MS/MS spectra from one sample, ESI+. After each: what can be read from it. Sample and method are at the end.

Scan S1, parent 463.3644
84.0809=113(C5H10N+) 112.1118=61(C7H14N+) 120.0805=33 121.0282=177(C7H5O2+) 141.1269=35 178.0861=1000(C10H12NO2+) 184.1687=50(C11H22NO+) 185.1724=38 198.1850=986(C12H24NO+) 249.1598=840(C14H21N2O2+) 253.2262=32 254.2300=36 269.2586=825(C16H33N2O+) 318.2057=60(C19H28NO3+) 349.2486=83(C20H33N2O3+) 363.2637=93(C21H35N2O3+) 377.2793=56(C22H37N2O3+ (loss of C4H10N2)) 445.3513=39 463.3625=769(C26H47N4O3+ precursor)
Assignment: Likely formula C26H46N4O3 ([M+H]+, ion C26H47N4O3+). Class: Benzene and substituted derivatives. RT 3.1 min.
Possible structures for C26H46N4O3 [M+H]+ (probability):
  CCCCCCCCC(=O)NCCCNCCCCNCCCNC(=O)c1ccc(O)cc1 (in silico) (0.13)
  other (0.87)

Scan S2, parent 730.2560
98.0599=54 111.0439=93(C6H7O2+) 126.0550=89 154.0861=183(C8H12NO2+) 163.1119=36 172.0967=914(C8H14NO3+) 181.1219=111(C11H17O2+) 362.0250=64 532.1309=66(C21H26NO15+) 533.1119=31 550.1405=1000(C21H28NO16+) 730.2549=74(C32H44NO18+ precursor)
Assignment: Formula only (level 4): ion C32H44NO18+; adduct uncertain. RT 3.8 min.

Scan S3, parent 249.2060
84.9600=154 115.1117=1000(C7H15O+) 117.0911=520(C6H13O2+) 143.9969=126 173.1535=596(C10H21O2+ (loss of C3H8O2)) 231.1376=61
Assignment: Likely formula C13H28O4 ([M+H]+, ion C13H29O4+). Class: Organooxygen compounds. RT 3.8 min.
Possible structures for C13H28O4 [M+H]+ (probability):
  Tri(propylene glycol) butyl ether, CCCCOCC(C)OCC(C)OCC(C)O (0.30)
  2-[2-(2-butoxypropoxy)propoxy]propan-1-ol, CCCCOC(C)COC(C)COC(C)CO (0.08)
  1-[1-(2-butoxypropoxy)propan-2-yloxy]propan-2-ol, CCCCOC(C)COCC(C)OCC(C)O (0.04)
  other (0.58)

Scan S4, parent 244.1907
81.0700=70(C6H9+) 83.0856=68(C6H11+) 95.0854=63(C7H11+) 97.1011=45(C7H13+) 107.0855=53(C8H11+) 121.1010=45(C9H13+) 163.1480=148(C12H19+ (loss of CH7NO3)) 173.1324=39 180.1745=273(C12H22N+ (loss of CH2O2 + H2O)) 181.1585=60(C12H21O+ (loss of CH5NO2)) 198.1848=52(C12H24NO+ (loss of CH2O2)) 208.1694=54(C13H22NO+ (loss of 2 H2O)) 226.1801=1000(C13H24NO2+ (loss of H2O))
Assignment: Likely formula C13H25NO3 ([M+H]+, ion C13H26NO3+). Class: Fatty Acyls. RT 3.6 min.
Possible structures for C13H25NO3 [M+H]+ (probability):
  13-amino-13-oxotridecanoic acid, NC(=O)CCCCCCCCCCCC(=O)O (in silico) (0.21)
  other (0.79)

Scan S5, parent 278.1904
84.0808=69(C5H10N+) 91.0543=256(C7H7+ benzyl/tropylium) 105.0696=182(C8H9+) 116.8495=18 117.0697=231(C9H9+) 155.0853=70(C12H11+) 178.0769=26 191.0851=116(C15H11+ (loss of C5H13N)) 205.1010=44(C16H13+ (loss of C4H11N)) 218.1087=50(C17H14+•) 233.1324=403(C18H17+ (loss of C2H7N)) 278.1901=1000(C20H24N+ precursor)
Assignment: Level 2: Amitriptyline | C20H23N | [M+H]+ | CN(C)CCC=C1c2ccccc2CCc2ccccc21. Compound class: Benzenoids / Dibenzocycloheptenes. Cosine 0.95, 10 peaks. RT 3.6 min.

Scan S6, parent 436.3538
84.0809=135(C5H10N+) 107.0853=14(C8H11+) 112.1120=259(C7H14N+) 124.1120=36(C8H14N+) 129.1385=65(C7H17N2+) 151.1111=10(C10H15O+) 152.1069=19(C9H14NO+) 165.0911=22(C10H13O2+) 170.1175=69(C9H16NO2+) 209.1650=36(C12H21N2O+) 210.1488=28(C12H20NO2+) 223.1804=28(C13H23N2O+) 224.1647=41(C13H22NO2+) 227.1754=19(C12H23N2O2+) 241.1919=11(C13H25N2O2+) 280.2384=18(C16H30N3O+) 281.2230=26(C16H29N2O2+) 290.2112=25(C18H28NO2+) 291.1933=10 298.2494=36(C16H32N3O2+) 348.2530=17(C21H34NO3+ (loss of C4H12N2)) 362.2679=20(C22H36NO3+ (loss of C3H10N2)) 379.2951=17(C22H39N2O3+ (loss of C3H7N)) 389.3165=64(C24H41N2O2+ (loss of CH5NO)) 401.3157=10 418.3419=65(C25H44N3O2+ (loss of H2O)) 419.3265=155(C25H43N2O3+ (loss of NH3)) 436.3531=1000(C25H46N3O3+ precursor)
Assignment: Likely formula C25H45N3O3 ([M+H]+, ion C25H46N3O3+). RT 3.5 min.

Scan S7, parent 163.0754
105.0335=1000(C7H5O+ (loss of C3H6O)) 140.0296=72 163.0753=343(C10H11O2+ precursor)
Assignment: Likely formula C10H10O2 ([M+H]+, ion C10H11O2+). RT 3.7 min.
Possible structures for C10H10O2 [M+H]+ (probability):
  Allyl benzoate, C=CCOC(=O)c1ccccc1 (0.33)
  Benzoylacetone, CC(=O)CC(=O)c1ccccc1 (0.22)
  1-(7-methoxycyclohepta-1,3,4,6-tetraen-1-yl)ethanone, COC1=CC=C=CC=C1C(C)=O (0.10)
  other (0.35)

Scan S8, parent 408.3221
84.0809=26 98.0600=75(C5H8NO+) 110.0964=65(C7H12N+) 112.0756=190(C6H10NO+) 112.1120=214(C7H14N+) 126.0549=112(C6H8NO2+) 153.1021=62(C8H13N2O+) 154.0861=805(C8H12NO2+) 171.1127=350(C8H15N2O2+) 217.1223=29 221.1536=39(C14H21O2+) 225.1593=26 235.1690=142(C15H23O2+) 263.1640=416(C16H23O3+) 264.1956=24 319.2379=59(C19H31N2O2+ (loss of C4H11NO)) 320.2219=468(C19H30NO3+ (loss of C4H12N2)) 337.2484=156(C19H33N2O3+ (loss of C4H9N)) 391.2953=527(C23H39N2O3+ (loss of NH3)) 408.3217=1000(C23H42N3O3+ precursor)
Assignment: Likely formula C23H41N3O3 ([M+H]+, ion C23H42N3O3+). RT 3.4 min.

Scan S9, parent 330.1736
81.0700=70(C6H9+) 85.0648=61(C5H9O+) 90.9766=186 96.0808=85(C6H10N+) 102.0912=60(C5H12NO+) 105.0699=53(C8H9+) 119.0854=56(C9H11+) 122.0962=85(C8H12N+) 124.0757=72(C7H10NO+) 130.0685=319(C6H12NS+) 131.0854=107(C10H11+) 133.1011=67(C10H13+) 142.0863=160(C7H12NO2+) 148.1121=106(C10H14N+) 150.1277=200(C10H16N+) 165.0733=482(C10H13S+) 167.0890=55(C10H15S+) 177.0909=70(C11H13O2+) 182.0999=156(C10H16NS+) 184.1153=429(C10H18NS+) 193.0679=76 200.1105=290(C10H18NOS+) 210.0943=128(C11H16NOS+) 211.0789=111(C11H15O2S+) 220.9347=108 228.1052=1000(C11H18NO2S+) 246.1159=144(C11H20NO3S+ (loss of C5H8O)) 294.1525=57(C16H24NO2S+ (loss of 2 H2O))
Assignment: Likely formula C16H27NO4S ([M+H]+, ion C16H28NO4S+). Class: Carboxylic acids and derivatives. RT 3.7 min.

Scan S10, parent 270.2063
83.0855=43(C6H11+) 98.0963=30 100.1120=106(C6H14N+) 105.0335=97(C7H5O+) 107.0853=47(C8H11+) 117.0911=35 124.1122=103(C8H14N+) 125.0959=39 152.1068=220(C9H14NO+) 163.0389=60 163.0753=377 170.1174=1000(C9H16NO2+) 239.1281=41 252.1956=395(C15H26NO2+ (loss of H2O)) 253.1437=61 270.2065=118(C15H28NO3+ precursor)
Assignment: Likely formula C15H27NO3 ([M+H]+, ion C15H28NO3+). RT 3.7 min.

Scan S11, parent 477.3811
112.1118=48(C7H14N+) 121.0282=170(C7H5O2+) 178.0862=1000(C10H12NO2+) 212.2008=872(C13H26NO+) 249.1597=677(C14H21N2O2+) 283.2743=690(C17H35N2O+) 477.3803=622(C27H49N4O3+ precursor)
Assignment: Likely formula C27H48N4O3 ([M+H]+, ion C27H49N4O3+). Class: Benzene and substituted derivatives. RT 3.3 min.
Possible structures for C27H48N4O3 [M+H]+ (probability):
  CCCCCCCCCC(=O)NCCCNCCCCNCCCNC(=O)c1ccc(O)cc1 (in silico) (0.22)
  other (0.78)

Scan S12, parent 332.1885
93.0698=34 102.0913=82(C5H12NO+) 127.0575=118(C7H11S+) 141.0730=33 167.0888=174(C10H15S+) 169.1044=426(C10H17S+) 184.1154=265(C10H18NS+) 186.1312=123(C10H20NS+) 198.1488=187(C11H20NO2+) 202.1258=404(C10H20NOS+) 230.1210=38 248.1315=1000(C11H22NO3S+ (loss of C5H8O)) 270.1886=129(C15H28NOS+ (loss of CH2O3)) 296.1676=167(C16H26NO2S+ (loss of 2 H2O)) 332.1864=47(C16H30NO4S+ precursor)
Assignment: Likely formula C16H29NO4S ([M+H]+, ion C16H30NO4S+). RT 3.4 min.

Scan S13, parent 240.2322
81.0701=74(C6H9+) 95.0855=167(C7H11+) 109.1012=183(C8H13+) 121.1011=36 123.1167=124(C9H15+) 135.1168=105 149.1325=197 205.1950=325(C15H25+ (loss of H2O + NH3)) 222.2216=1000(C15H28N+ (loss of H2O)) 240.2320=357(C15H30NO+ precursor)
Assignment: The ion is C15H30NO+. RT 3.4 min.

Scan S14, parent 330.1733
90.9765=226 91.0544=69(C7H7+) 96.0808=86(C6H10N+) 97.0106=113(C5H5S+) 102.0912=235(C5H12NO+) 105.0697=94(C8H9+) 128.0528=110(C6H10NS+) 130.0682=99(C6H12NS+) 131.0855=114(C10H11+) 133.1010=143(C10H13+) 142.0861=106(C7H12NO2+) 148.1117=106(C10H14N+) 150.1276=198(C10H16N+) 165.0731=327(C10H13S+) 167.0888=427(C10H15S+) 182.0997=602(C10H16NS+) 184.1151=170(C10H18NS+) 193.0678=75 194.1167=77(C11H16NO2+) 200.1104=275(C10H18NOS+) 210.0944=113(C11H16NOS+) 211.0787=173(C11H15O2S+) 220.9343=98 228.1054=428(C11H18NO2S+) 246.1158=1000(C11H20NO3S+ (loss of C5H8O)) 268.1731=208(C15H26NOS+ (loss of CH2O3)) 294.1517=297(C16H24NO2S+ (loss of 2 H2O)) 330.1733=174(C16H28NO4S+ precursor)
Assignment: Likely formula C16H27NO4S ([M+H]+, ion C16H28NO4S+). Class: Carboxylic acids and derivatives. RT 3.4 min.

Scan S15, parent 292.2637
81.0700=264(C6H9+) 83.0857=44(C6H11+) 84.0808=217(C5H10N+) 93.0697=83(C7H9+) 95.0855=333(C7H11+) 105.0699=167(C8H9+) 107.0854=224(C8H11+) 109.1011=156(C8H13+) 113.0961=47(C7H13O+) 119.0854=168(C9H11+) 121.1010=133(C9H13+) 123.1167=88(C9H15+) 124.1121=77(C8H14N+) 133.1010=84(C10H13+) 135.1166=73(C10H15+) 138.1276=191(C9H16N+) 145.1009=63(C11H13+) 147.1167=133(C11H15+) 159.1168=77(C12H15+) 161.1322=73(C12H17+) 163.1478=68(C12H19+) 164.1433=304(C11H18N+) 173.1322=42 180.1745=104(C12H22N+) 201.1644=43 257.2262=42(C19H29+ (loss of H2O + NH3)) 274.2526=889(C19H32N+ (loss of H2O)) 292.2632=1000(C19H34NO+ precursor)
Assignment: The ion is C19H34NO+. RT 3.8 min.

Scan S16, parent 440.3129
110.0963=52(C7H12N+) 112.0756=58(C6H10NO+) 112.1120=82(C7H14N+) 124.0756=205(C7H10NO+) 126.0913=206(C7H12NO+) 135.0803=86(C9H11O+) 141.1021=229(C7H13N2O+) 154.0865=121(C8H12NO2+) 171.1125=183(C8H15N2O2+) 172.0966=178(C8H14NO3+) 191.1428=390(C13H19O+) 193.1590=49(C13H21O+) 205.1584=163(C14H21O+) 210.1120=63(C11H16NO3+) 233.1532=109(C15H21O2+) 242.1852=143 243.1703=104(C12H23N2O3+) 260.1971=111(C12H26N3O3+) 290.2111=1000(C18H28NO2+) 292.2270=87(C18H30NO2+) 308.2227=83(C18H30NO3+) 361.2843=290(C22H37N2O2+ (loss of CH5NO3)) 378.3108=306(C22H40N3O2+ (loss of CH2O3)) 379.2947=53(C22H39N2O3+ (loss of CH3NO2)) 396.3217=61(C22H42N3O3+ (loss of CO2)) 422.3026=48(C23H40N3O4+ (loss of H2O)) 423.2863=66(C23H39N2O5+ (loss of NH3)) 440.3123=794(C23H42N3O5+ precursor)
Assignment: Best ion formula, uncertain: C23H42N3O5+. RT 3.2 min.

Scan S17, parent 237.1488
81.0698=15(C6H9+) 83.0490=14(C5H7O+) 85.0283=12(C4H5O2+) 93.0697=28(C7H9+) 99.0440=22(C5H7O2+) 105.0698=14(C8H9+) 107.0855=19(C8H11+) 109.0648=29(C7H9O+) 119.0854=20(C9H11+) 121.0649=39(C8H9O+) 121.1009=16(C9H13+) 131.0855=24(C10H11+) 133.1009=23(C10H13+) 135.0803=40(C9H11O+) 135.1166=16(C10H15+) 137.0595=39(C8H9O2+) 139.0753=21(C8H11O2+ (loss of C6H10O)) 151.0750=21(C9H11O2+ (loss of C5H10O)) 159.1168=201(C12H15+ (loss of C2H6O3)) 161.0961=12(C11H13O+ (loss of C3H8O2)) 163.0751=65(C10H11O2+ (loss of C4H10O)) 173.1322=16(C13H17+ (loss of CH2O2 + H2O)) 177.1271=58(C12H17O+ (loss of C2H4O2)) 181.0857=140(C10H13O3+ (loss of C4H8)) 191.1432=14(C13H19O+ (loss of CH2O2)) 201.1268=12(C14H17O+ (loss of 2 H2O)) 219.1382=77(C14H19O2+ (loss of H2O)) 237.1483=1000(C14H21O3+ precursor)
Assignment: The ion is C14H21O3+. RT 3.3 min.

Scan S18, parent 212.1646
79.0544=49(C6H7+) 81.0700=186(C6H9+) 83.0855=279(C6H11+) 88.9526=90 93.0699=175(C7H9+) 95.0855=104(C7H11+) 96.0806=41(C6H10N+) 97.0649=110(C6H9O+) 97.1010=51(C7H13+) 100.0757=64(C5H10NO+) 107.0855=191(C8H11+) 109.1010=65(C8H13+) 110.0963=34(C7H12N+) 111.0804=118(C7H11O+) 114.0912=89(C6H12NO+ (loss of C6H10O)) 121.1013=96(C9H13+ (loss of C3H9NO2)) 123.1166=42(C9H15+ (loss of C3H7NO2)) 125.1323=32(C9H17+ (loss of C3H5NO2)) 135.1164=35(C10H15+ (loss of C2H7NO2)) 147.9898=33 149.1324=546(C11H17+ (loss of CH5NO2)) 159.1168=69(C12H15+ (loss of 2 H2O + NH3)) 166.1588=793(C11H20N+ (loss of CH2O2)) 167.1430=206(C11H19O+ (loss of CH3NO)) 177.1272=62(C12H17O+ (loss of H2O + NH3)) 184.1696=144(C11H22NO+ (loss of CO)) 194.1537=66(C12H20NO+ (loss of H2O)) 212.1643=1000(C12H22NO2+ precursor)
Assignment: The ion is C12H22NO2+. RT 3.4 min.

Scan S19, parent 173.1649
100.0756=51(C5H10NO+ (loss of C4H11N)) 117.1021=203(C5H13N2O+ (loss of C4H8)) 130.1589=995(C8H20N+ (loss of HNCO)) 156.1382=152(C9H18NO+ (loss of NH3)) 173.1647=1000(C9H21N2O+ precursor)
Assignment: Likely formula C9H20N2O ([M+H]+, ion C9H21N2O+). Class: Organic carbonic acids and derivatives. RT 3.5 min.
Possible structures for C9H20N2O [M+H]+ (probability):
  1,1-dibutylurea, CCCCN(CCCC)C(N)=O (0.46)
  other (0.54)

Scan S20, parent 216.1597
81.0700=35 93.0698=49(C7H9+) 95.0855=30 97.0647=52(C6H9O+) 107.0855=61(C8H11+) 111.1167=31 135.1167=241(C10H15+ (loss of CH7NO3)) 152.1433=203(C10H18N+ (loss of CH2O2 + H2O)) 153.1273=136(C10H17O+ (loss of CH5NO2)) 163.1117=38 170.1538=81(C10H20NO+ (loss of CH2O2)) 180.1381=61(C11H18NO+ (loss of 2 H2O)) 198.1487=1000(C11H20NO2+ (loss of H2O))
Assignment: Likely formula C11H21NO3 ([M+H]+, ion C11H22NO3+). RT 3.1 min.
Possible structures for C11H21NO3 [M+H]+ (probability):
  11-amino-11-oxoundecanoic acid, NC(=O)CCCCCCCCCC(=O)O (in silico) (0.19)
  11-amino-2-oxoundecanoic acid, NCCCCCCCCCC(=O)C(=O)O (0.03)
  other (0.78)

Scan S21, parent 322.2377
114.0890=146 114.0979=25 194.1538=35(C12H20NO+) 286.2157=23 304.1909=97 304.2264=688(C19H30NO2+ (loss of H2O)) 322.2374=1000(C19H32NO3+ precursor)
Assignment: Likely formula C19H31NO3 ([M+H]+, ion C19H32NO3+). RT 3.2 min.

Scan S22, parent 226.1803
79.0544=41(C6H7+) 81.0700=210(C6H9+) 83.0856=204(C6H11+) 84.9597=62 93.0699=88(C7H9+) 95.0855=183(C7H11+) 97.0647=60(C6H9O+) 97.1011=134(C7H13+) 100.0757=45(C5H10NO+) 107.0854=169(C8H11+) 109.1011=43(C8H13+) 110.0963=37(C7H12N+) 111.0804=74(C7H11O+) 114.0913=45(C6H12NO+) 121.1011=158(C9H13+) 124.1121=71(C8H14N+) 131.0857=36(C10H11+ (loss of C3H13NO2)) 135.1167=40(C10H15+ (loss of C3H9NO2)) 138.1276=45(C9H16N+ (loss of C4H8O2)) 143.9967=41 162.0072=105 163.1480=286(C12H19+ (loss of CH5NO2)) 173.1322=89(C13H17+ (loss of 2 H2O + NH3)) 180.1745=647(C12H22N+ (loss of CH2O2)) 181.1585=103(C12H21O+ (loss of CH3NO)) 198.1851=94 208.1694=76(C13H22NO+ (loss of H2O)) 226.1800=1000(C13H24NO2+ precursor)
Assignment: Level 3: related to the [M+H-H2O]+ ion of Brassylic acid, O=C(O)CCCCCCCCCCCC(=O)O, with +HN -O (-0.9840 Da). 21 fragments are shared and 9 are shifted. That gives C13H24NO2+. The formula is firmer than the structure. RT 3.6 min.

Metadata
Organism or sample type: Tunicata
Acquired on: 6545 Q-TOF LC/MS
Preparation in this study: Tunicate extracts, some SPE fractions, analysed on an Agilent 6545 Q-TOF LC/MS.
Material: tunicate
Method: Agilent 6545 Q-TOF LC/MS
Project: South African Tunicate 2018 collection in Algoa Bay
